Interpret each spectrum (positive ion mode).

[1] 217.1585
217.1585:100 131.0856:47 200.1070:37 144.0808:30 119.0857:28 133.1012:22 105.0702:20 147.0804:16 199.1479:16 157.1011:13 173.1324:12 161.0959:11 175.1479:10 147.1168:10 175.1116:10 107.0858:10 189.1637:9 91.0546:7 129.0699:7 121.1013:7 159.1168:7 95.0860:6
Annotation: Ion formula C15H21O+; adduct and structure open. (p = 1.00). Elutes at 289 s.
Fragment ions: 217.1585 C15H21O+ (precursor) | 199.1479 C15H19+ (loss of H2O) | 189.1637 C14H21+ (loss of CO) | 175.1479 C13H19+ (loss of C2H2O) | 175.1116 C12H15O+ (loss of C3H6) | 173.1324 C13H17+ (loss of C2H4O) | 161.0959 C11H13O+ (loss of C4H8) | 159.1168 C12H15+ (loss of C3H6O) | 157.1011 C12H13+ (loss of C3H8O) | 147.1168 C11H15+ (loss of C4H6O) | 147.0804 C10H11O+ (loss of C5H10) | 133.1012 C10H13+ (loss of C5H8O) | 131.0856 C10H11+ (loss of C5H10O) | 129.0699 C10H9+ (loss of C5H12O) | 121.1013 C9H13+ (loss of C6H8O) | 119.0857 C9H11+ (loss of C6H10O) | 107.0858 C8H11+ | 105.0702 C8H9+ | 95.0860 C7H11+ | 91.0546 C7H7+

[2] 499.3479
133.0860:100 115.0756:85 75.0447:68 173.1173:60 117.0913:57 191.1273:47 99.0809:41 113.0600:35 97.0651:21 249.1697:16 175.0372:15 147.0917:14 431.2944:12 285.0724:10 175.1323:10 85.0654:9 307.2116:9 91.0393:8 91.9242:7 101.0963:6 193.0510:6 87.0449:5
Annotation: Likely formula C24H50O10 ([M+H]+, ion C24H51O10+). (p = 0.91). Elutes at 290 s.
Fragment ions: 307.2116 C15H31O6+ | 249.1697 C12H25O5+ | 191.1273 C9H19O4+ | 175.1323 C9H19O3+ | 173.1173 C9H17O3+ | 133.0860 C6H13O3+ | 117.0913 C6H13O2+ | 115.0756 C6H11O2+ | 113.0600 C6H9O2+ | 101.0963 C6H13O+ | 99.0809 C6H11O+ | 97.0651 C6H9O+ | 91.0393 C3H7O3+ | 87.0449 C4H7O2+ | 85.0654 C5H9O+ | 75.0447 C3H7O2+

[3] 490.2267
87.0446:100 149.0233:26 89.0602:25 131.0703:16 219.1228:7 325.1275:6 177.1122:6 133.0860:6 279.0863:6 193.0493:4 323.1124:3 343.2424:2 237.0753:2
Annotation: Likely formula C22H32O11 ([M+NH4]+, ion C22H36NO11+). Class: Benzene and substituted derivatives. (p = 0.97). Elutes at 290 s.
Fragment ions: 325.1275 C16H21O7+ | 219.1228 C10H19O5+ | 177.1122 C8H17O4+ | 149.0233 C8H5O3+ | 133.0860 C6H13O3+ | 131.0703 C6H11O3+ | 89.0602 C4H9O2+ | 87.0446 C4H7O2+

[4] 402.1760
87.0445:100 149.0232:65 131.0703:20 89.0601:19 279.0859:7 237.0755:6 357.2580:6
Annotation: Likely formula C18H24O9 ([M+NH4]+, ion C18H28NO9+). (p = 1.00). Elutes at 288 s.
Structure candidates for C18H24O9 [M+NH4]+, most likely first: CC(=O)OCCOCCOC(=O)c1ccccc1C(=O)OCCOCCO (in silico), p=0.20 | not listed, p=0.80
Fragment ions: 237.0755 C12H13O5+ | 149.0232 C8H5O3+ | 131.0703 C6H11O3+ | 89.0601 C4H9O2+ | 87.0445 C4H7O2+

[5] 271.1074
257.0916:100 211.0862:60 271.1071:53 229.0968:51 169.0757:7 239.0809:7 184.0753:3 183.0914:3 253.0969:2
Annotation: Likely formula C15H14N2O3 ([M+H]+, ion C15H15N2O3+). (p = 1.00). Elutes at 296 s.
Structure candidates for C15H14N2O3 [M+H]+, most likely first: Sphecoline C, COC(=O)c1cc2c([nH]c3ccccc32)c(C(C)O)n1, p=0.14 | COC(=O)c1cc2c([nH]c3ccccc32)c(CCO)n1 (in silico), p=0.04 | not listed, p=0.82
Fragment ions: 271.1071 C15H15N2O3+ (precursor) | 257.0916 C14H13N2O3+ (loss of CH2) | 239.0809 C14H11N2O2+ (loss of CH4O) | 229.0968 C13H13N2O2+ (loss of C2H2O) | 211.0862 C13H11N2O+ (loss of C2H4O2) | 169.0757 C11H9N2+

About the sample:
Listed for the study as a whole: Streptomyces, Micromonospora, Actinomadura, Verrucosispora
MS platform: Q Exactive
Method: Q Exactive, C18, positive mode
Material: bacterial culture crude extract
Strain: PTE-023
Extract: ethyl acetate
Medium: medium A1
Time: 7 days
Title: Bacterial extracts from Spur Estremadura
